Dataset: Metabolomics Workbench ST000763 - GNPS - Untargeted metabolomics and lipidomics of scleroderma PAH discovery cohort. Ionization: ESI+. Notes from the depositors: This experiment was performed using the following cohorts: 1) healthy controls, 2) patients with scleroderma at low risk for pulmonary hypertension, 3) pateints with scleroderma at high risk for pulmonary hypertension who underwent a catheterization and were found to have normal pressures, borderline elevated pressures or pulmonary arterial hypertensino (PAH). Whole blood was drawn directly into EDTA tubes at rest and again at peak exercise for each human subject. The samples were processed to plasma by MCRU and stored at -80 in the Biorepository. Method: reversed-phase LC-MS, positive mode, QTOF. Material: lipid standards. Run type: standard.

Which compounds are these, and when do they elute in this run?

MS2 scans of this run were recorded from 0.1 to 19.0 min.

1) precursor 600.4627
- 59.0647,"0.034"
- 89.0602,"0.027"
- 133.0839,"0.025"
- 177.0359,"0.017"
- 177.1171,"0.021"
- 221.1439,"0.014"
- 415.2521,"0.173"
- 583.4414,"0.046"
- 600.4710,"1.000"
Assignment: [M+NH4]+ of C30H62O10: Polidocanol, CCCCCCCCCCCCOCCOCCOCCOCCOCCOCCOCCOCCOCCO, or an isomer much like it. Retention time: 3.0 min.
Chance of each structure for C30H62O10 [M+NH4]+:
Polidocanol, CCCCCCCCCCCCOCCOCCOCCOCCOCCOCCOCCOCCOCCO: 0.33
CCCCCCCCCCC(C)OCCOCCOCCOCCOCCOCCOCCOCCOCCO (in silico): 0.03
something else: 0.64

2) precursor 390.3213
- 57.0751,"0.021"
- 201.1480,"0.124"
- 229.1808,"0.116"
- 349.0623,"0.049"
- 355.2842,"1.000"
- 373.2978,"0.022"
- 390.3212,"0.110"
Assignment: Ion formula C21H44NO5+; adduct and structure open. Retention time: 2.9 min.

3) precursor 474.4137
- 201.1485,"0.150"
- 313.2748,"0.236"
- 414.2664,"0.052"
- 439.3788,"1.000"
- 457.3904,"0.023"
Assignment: Level 3: DG 8:0_16:0 | C27H52O5 | [M+NH4]+. Branching and the place of the chain on the backbone are not determined. Retention time: 5.4 min.

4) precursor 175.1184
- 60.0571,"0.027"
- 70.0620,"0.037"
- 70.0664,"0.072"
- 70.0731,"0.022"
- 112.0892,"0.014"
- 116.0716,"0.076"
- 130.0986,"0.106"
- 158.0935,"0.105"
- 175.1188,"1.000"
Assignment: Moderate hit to Arginine, N=C(N)NCCCC(N)C(=O)O; C6H14N4O2 as [M+H]+. The formula is firmer than the structure. Retention time: 0.5 min.

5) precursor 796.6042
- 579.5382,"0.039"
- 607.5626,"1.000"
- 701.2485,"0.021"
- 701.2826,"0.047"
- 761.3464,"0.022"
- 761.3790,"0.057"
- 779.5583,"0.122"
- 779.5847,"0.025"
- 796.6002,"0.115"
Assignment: Level 3: PG 36:0 | C42H83O10P | [M+NH4]+. Retention time: 6.9 min.
